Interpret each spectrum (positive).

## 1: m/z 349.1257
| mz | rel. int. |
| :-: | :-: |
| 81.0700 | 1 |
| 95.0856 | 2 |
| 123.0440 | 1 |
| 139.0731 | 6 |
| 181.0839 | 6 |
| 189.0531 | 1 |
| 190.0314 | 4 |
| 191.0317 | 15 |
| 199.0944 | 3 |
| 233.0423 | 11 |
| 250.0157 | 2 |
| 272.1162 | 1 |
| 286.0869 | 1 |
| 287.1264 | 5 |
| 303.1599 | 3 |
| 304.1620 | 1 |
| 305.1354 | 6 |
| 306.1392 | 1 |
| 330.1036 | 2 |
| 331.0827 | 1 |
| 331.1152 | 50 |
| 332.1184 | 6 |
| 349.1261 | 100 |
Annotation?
C16H22NaO7+; most likely C16H22O7 as [M+Na]+. No structure assigned. (p = 0.98). Retention time: 2.9 min.
Fragment ions: 139.0731 C6H12NaO2+ | 181.0839 C8H14NaO3+ | 191.0317 C8H8NaO4+ | 199.0944 C8H16NaO4+ | 233.0423 C10H10NaO5+ | 287.1264 C15H20NaO4+ | 305.1354 C15H22NaO5+ | 331.1152 C16H20NaO6+ | 349.1261 C16H22NaO7+ precursor

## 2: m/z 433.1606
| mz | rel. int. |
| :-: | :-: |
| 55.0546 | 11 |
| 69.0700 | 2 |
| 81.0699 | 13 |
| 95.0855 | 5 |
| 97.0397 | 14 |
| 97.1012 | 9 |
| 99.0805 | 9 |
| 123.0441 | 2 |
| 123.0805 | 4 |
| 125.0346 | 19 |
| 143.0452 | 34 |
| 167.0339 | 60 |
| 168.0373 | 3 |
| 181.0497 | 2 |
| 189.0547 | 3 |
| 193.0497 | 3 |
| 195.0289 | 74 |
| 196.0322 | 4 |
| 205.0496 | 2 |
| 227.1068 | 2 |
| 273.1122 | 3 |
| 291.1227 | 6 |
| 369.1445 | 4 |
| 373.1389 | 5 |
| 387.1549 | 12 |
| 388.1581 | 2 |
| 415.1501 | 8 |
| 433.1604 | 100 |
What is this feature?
C21H25N2O8+; most likely C21H24N2O8 as [M+H]+. No structure assigned. (p = 0.96). Retention time: 3.0 min.
Fragment ions: 55.0546 C4H7+ | 81.0699 C6H9+ | 95.0855 C7H11+ | 97.0397 C4H5N2O+ | 97.1012 C7H13+ | 99.0805 C6H11O+ | 123.0805 C8H11O+ | 125.0346 C5H5N2O2+ | 143.0452 C5H7N2O3+ | 167.0339 C8H7O4+ | 189.0547 C11H9O3+ | 195.0289 C9H7O5+ | 273.1122 C16H17O4+ | 291.1227 C16H19O5+ | 369.1445 C20H21N2O5+ | 373.1389 C19H21N2O6+ | 387.1549 C20H23N2O6+ | 415.1501 C21H23N2O7+ | 433.1604 C21H25N2O8+ precursor

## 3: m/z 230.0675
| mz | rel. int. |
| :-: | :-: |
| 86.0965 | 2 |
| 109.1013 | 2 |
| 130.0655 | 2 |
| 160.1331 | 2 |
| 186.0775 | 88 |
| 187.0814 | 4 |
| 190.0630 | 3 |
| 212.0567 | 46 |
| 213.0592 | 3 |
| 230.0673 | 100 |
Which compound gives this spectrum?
Best ion formula, uncertain: C10H8N5O2+. (p = 0.69). Retention time: 3.0 min.
Fragment ions: 186.0775 C9H8N5+ | 212.0567 C10H6N5O+ | 230.0673 C10H8N5O2+ precursor
Candidates for C10H7N5O2 [M+H]+, with the chance of each: Fusatinic acid, O=C(O)c1ccn(-c2ncnc3nc[nH]c23)c1: 38% | none of these: 62%

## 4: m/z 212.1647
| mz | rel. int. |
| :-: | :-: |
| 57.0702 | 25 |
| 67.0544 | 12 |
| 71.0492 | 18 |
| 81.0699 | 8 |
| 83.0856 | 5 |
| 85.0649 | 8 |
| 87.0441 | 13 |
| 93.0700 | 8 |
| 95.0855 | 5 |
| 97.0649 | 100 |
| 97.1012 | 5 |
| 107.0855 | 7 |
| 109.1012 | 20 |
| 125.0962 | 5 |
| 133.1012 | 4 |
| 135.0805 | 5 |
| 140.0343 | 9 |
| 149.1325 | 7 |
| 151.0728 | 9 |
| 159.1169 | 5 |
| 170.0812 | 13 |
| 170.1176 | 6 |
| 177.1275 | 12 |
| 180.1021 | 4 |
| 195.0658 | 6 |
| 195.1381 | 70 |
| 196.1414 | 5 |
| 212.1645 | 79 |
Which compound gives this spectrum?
Composition C12H22NO2+; not identified further. (p = 0.99). Retention time: 3.1 min.
Fragment ions: 57.0702 C4H9+ | 67.0544 C5H7+ | 71.0492 C4H7O+ | 81.0699 C6H9+ | 83.0856 C6H11+ | 85.0649 C5H9O+ | 87.0441 C4H7O2+ | 93.0700 C7H9+ | 95.0855 C7H11+ | 97.0649 C6H9O+ | 97.1012 C7H13+ | 107.0855 C8H11+ | 109.1012 C8H13+ | 125.0962 C8H13O+ | 133.1012 C10H13+ | 135.0805 C9H11O+ | 149.1325 C11H17+ | 159.1169 C12H15+ | 170.1176 C9H16NO2+ | 177.1275 C12H17O+ | 195.1381 C12H19O2+ | 212.1645 C12H22NO2+ precursor

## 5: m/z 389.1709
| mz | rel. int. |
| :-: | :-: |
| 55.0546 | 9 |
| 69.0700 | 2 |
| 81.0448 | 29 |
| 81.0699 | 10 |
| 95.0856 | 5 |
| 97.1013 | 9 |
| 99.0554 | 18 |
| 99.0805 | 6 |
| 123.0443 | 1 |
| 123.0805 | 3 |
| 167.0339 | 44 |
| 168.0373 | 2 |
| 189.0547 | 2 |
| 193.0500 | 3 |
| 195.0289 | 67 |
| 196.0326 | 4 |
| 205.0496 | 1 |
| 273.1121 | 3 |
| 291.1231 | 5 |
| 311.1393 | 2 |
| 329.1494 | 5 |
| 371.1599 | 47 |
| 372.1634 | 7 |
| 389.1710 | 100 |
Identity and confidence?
C20H25N2O6+; most likely C20H24N2O6 as [M+H]+. No structure assigned. (p = 0.79). Retention time: 3.1 min.
Fragment ions: 55.0546 C4H7+ | 81.0448 C4H5N2+ | 81.0699 C6H9+ | 95.0856 C7H11+ | 97.1013 C7H13+ | 99.0554 C4H7N2O+ | 99.0805 C6H11O+ | 123.0805 C8H11O+ | 167.0339 C8H7O4+ | 195.0289 C9H7O5+ | 273.1121 C16H17O4+ | 291.1231 C16H19O5+ | 329.1494 C18H21N2O4+ | 371.1599 C20H23N2O5+ | 389.1710 C20H25N2O6+ precursor

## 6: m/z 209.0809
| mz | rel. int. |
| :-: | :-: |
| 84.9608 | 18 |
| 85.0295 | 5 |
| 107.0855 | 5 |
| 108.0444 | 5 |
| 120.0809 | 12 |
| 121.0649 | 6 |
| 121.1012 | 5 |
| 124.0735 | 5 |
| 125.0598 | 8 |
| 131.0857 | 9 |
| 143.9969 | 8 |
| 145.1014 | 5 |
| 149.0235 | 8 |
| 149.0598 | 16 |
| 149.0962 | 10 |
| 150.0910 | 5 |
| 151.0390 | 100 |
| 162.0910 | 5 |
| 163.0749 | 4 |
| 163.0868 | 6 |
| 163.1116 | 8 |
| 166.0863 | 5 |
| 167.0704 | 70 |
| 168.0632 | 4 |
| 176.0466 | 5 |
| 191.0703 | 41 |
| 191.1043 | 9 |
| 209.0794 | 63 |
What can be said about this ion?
Unassigned. Retention time: 3.1 min.

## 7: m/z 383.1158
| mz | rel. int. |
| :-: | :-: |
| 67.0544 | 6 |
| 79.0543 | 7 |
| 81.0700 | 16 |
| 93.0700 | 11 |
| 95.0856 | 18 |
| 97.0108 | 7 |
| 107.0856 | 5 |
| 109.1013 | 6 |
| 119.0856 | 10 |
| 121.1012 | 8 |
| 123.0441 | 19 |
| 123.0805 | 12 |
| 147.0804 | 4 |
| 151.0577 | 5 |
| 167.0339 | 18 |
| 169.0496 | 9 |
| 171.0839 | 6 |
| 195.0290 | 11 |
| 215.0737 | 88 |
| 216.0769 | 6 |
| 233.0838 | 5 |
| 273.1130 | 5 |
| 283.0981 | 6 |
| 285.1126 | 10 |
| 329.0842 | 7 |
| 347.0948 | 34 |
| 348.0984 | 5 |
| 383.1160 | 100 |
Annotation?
C18H23O7S+; most likely C18H22O7S as [M+H]+. No structure assigned. (p = 0.99). Retention time: 3.1 min.
Fragment ions: 67.0544 C5H7+ | 79.0543 C6H7+ | 81.0700 C6H9+ | 93.0700 C7H9+ | 95.0856 C7H11+ | 97.0108 C5H5S+ | 107.0856 C8H11+ | 109.1013 C8H13+ | 119.0856 C9H11+ | 123.0441 C7H7O2+ | 123.0805 C8H11O+ | 147.0804 C10H11O+ | 151.0577 C9H11S+ | 167.0339 C8H7O4+ | 169.0496 C8H9O4+ | 171.0839 C9H15OS+ | 195.0290 C9H7O5+ | 215.0737 C10H15O3S+ | 233.0838 C10H17O4S+ | 273.1130 C16H17O4+ | 285.1126 C17H17O4+ | 329.0842 C18H17O4S+ | 347.0948 C18H19O5S+ | 383.1160 C18H23O7S+ precursor
Candidates for C18H22O7S [M+H]+, with the chance of each: CC1CCCC(SCC(=O)O)CC(=O)c2c(O)cc(O)cc2CC(=O)O1 (in silico): 9% | CC1CC(C)OC(=O)c2c(O)cc(O)cc2CSCC(=O)C(=O)C(O)C1: 4% | none of these: 87%

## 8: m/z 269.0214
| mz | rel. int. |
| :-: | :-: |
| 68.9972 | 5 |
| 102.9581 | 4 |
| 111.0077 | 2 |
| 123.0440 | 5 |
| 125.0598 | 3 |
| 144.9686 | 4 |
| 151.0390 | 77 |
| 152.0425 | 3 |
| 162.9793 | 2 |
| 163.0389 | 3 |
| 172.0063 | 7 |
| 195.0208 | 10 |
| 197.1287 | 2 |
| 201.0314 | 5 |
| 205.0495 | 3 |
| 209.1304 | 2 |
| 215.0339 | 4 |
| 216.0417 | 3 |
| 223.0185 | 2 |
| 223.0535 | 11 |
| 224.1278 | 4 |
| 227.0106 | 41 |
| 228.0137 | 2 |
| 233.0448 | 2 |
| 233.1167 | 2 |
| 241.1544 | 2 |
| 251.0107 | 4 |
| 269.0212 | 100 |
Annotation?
C12H10ClO5+; most likely C12H9ClO5 as [M+H]+. No structure assigned. (p = 0.95). Retention time: 3.2 min.
Fragment ions: 68.9972 C3HO2+ | 102.9581 C3ClO2+ | 123.0440 C7H7O2+ | 144.9686 C5H2ClO3+ | 151.0390 C8H7O3+ | 195.0208 C10H8ClO2+ | 205.0495 C11H9O4+ | 215.0339 C12H7O4+ | 227.0106 C10H8ClO4+ | 251.0107 C12H8ClO4+ | 269.0212 C12H10ClO5+ precursor

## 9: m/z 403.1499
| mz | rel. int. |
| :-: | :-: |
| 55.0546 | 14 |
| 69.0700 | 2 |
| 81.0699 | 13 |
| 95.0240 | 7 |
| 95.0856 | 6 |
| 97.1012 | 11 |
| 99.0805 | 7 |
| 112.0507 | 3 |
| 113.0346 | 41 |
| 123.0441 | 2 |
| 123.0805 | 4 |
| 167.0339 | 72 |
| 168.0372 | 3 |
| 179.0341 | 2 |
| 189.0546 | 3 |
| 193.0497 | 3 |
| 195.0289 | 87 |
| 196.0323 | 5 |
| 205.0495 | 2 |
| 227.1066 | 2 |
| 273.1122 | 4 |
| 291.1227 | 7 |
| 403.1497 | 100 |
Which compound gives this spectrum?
C20H23N2O7+; most likely C20H22N2O7 as [M+H]+. No structure assigned. (p = 0.93). Retention time: 3.2 min.
Fragment ions: 55.0546 C4H7+ | 81.0699 C6H9+ | 95.0240 C4H3N2O+ | 95.0856 C7H11+ | 97.1012 C7H13+ | 99.0805 C6H11O+ | 113.0346 C4H5N2O2+ | 123.0805 C8H11O+ | 167.0339 C8H7O4+ | 195.0289 C9H7O5+ | 273.1122 C16H17O4+ | 291.1227 C16H19O5+ | 403.1497 C20H23N2O7+ precursor

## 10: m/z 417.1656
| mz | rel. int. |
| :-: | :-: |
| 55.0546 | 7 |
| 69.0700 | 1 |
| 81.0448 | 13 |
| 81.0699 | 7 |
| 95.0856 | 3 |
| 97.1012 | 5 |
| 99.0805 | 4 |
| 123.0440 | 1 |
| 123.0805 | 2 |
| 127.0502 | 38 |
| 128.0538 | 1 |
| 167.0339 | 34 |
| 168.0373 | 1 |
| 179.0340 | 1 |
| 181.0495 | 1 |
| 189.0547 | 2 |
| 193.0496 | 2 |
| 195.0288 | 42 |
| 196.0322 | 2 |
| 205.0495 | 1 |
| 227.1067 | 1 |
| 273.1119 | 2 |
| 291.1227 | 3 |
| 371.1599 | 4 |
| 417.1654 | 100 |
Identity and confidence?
C21H25N2O7+; most likely C21H24N2O7 as [M+H]+. No structure assigned. (p = 0.97). Retention time: 3.2 min.
Fragment ions: 55.0546 C4H7+ | 81.0448 C4H5N2+ | 81.0699 C6H9+ | 95.0856 C7H11+ | 97.1012 C7H13+ | 99.0805 C6H11O+ | 123.0805 C8H11O+ | 127.0502 C5H7N2O2+ | 167.0339 C8H7O4+ | 189.0547 C11H9O3+ | 193.0496 C10H9O4+ | 195.0288 C9H7O5+ | 273.1119 C16H17O4+ | 291.1227 C16H19O5+ | 371.1599 C20H23N2O5+ | 417.1654 C21H25N2O7+ precursor

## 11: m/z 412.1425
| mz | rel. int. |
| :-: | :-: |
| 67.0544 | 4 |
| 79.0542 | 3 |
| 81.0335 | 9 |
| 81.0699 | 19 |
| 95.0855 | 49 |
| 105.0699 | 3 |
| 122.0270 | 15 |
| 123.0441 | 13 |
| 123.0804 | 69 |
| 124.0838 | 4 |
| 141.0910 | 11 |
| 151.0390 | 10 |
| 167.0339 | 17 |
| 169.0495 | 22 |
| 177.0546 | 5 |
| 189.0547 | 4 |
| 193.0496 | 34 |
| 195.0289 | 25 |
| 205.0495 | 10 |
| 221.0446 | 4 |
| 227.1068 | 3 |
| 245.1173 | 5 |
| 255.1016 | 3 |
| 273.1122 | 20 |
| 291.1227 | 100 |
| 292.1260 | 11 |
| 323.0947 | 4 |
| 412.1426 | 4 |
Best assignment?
C19H26NO7S+; most likely C19H25NO7S as [M+H]+. No structure assigned. (p = 0.99). Retention time: 3.2 min.
Fragment ions: 81.0335 C5H5O+ | 81.0699 C6H9+ | 95.0855 C7H11+ | 122.0270 C3H8NO2S+ | 123.0441 C7H7O2+ | 123.0804 C8H11O+ | 141.0910 C8H13O2+ | 151.0390 C8H7O3+ | 167.0339 C8H7O4+ | 169.0495 C8H9O4+ | 177.0546 C10H9O3+ | 189.0547 C11H9O3+ | 193.0496 C10H9O4+ | 195.0289 C9H7O5+ | 205.0495 C11H9O4+ | 221.0446 C11H9O5+ | 245.1173 C15H17O3+ | 273.1122 C16H17O4+ | 291.1227 C16H19O5+ | 412.1426 C19H26NO7S+ precursor
Candidates for C19H25NO7S [M+H]+, with the chance of each: CC1CCCC(SCC(N)C(=O)O)CC(=O)c2c(O)cc(O)cc2CC(=O)O1 (in silico): 22% | none of these: 78%

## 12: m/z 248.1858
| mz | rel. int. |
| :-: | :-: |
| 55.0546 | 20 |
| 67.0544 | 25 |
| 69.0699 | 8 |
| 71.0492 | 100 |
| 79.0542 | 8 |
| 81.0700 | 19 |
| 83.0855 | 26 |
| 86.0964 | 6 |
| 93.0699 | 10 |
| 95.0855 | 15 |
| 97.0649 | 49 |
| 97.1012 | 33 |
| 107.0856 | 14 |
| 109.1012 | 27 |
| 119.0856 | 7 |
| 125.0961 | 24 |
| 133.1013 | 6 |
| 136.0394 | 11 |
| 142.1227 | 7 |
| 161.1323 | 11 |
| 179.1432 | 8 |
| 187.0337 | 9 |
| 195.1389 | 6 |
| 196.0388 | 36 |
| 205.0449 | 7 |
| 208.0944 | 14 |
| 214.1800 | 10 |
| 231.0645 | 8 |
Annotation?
C12H26NO4+; most likely C12H22O4 as [M+NH4]+. No structure assigned. (p = 0.90). Retention time: 3.2 min.
Fragment ions: 55.0546 C4H7+ | 67.0544 C5H7+ | 69.0699 C5H9+ | 71.0492 C4H7O+ | 79.0542 C6H7+ | 81.0700 C6H9+ | 83.0855 C6H11+ | 93.0699 C7H9+ | 95.0855 C7H11+ | 97.0649 C6H9O+ | 97.1012 C7H13+ | 107.0856 C8H11+ | 109.1012 C8H13+ | 119.0856 C9H11+ | 125.0961 C8H13O+ | 133.1013 C10H13+ | 195.1389 C12H19O2+

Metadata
Species: Alternaria
Acquired on: Q Exactive
Study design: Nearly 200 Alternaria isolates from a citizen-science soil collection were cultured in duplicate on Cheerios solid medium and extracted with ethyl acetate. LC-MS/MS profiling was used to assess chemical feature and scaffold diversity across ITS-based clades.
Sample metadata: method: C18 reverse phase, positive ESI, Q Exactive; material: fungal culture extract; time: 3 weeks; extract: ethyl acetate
Project: Chemical and Genetic Fungal Diversity
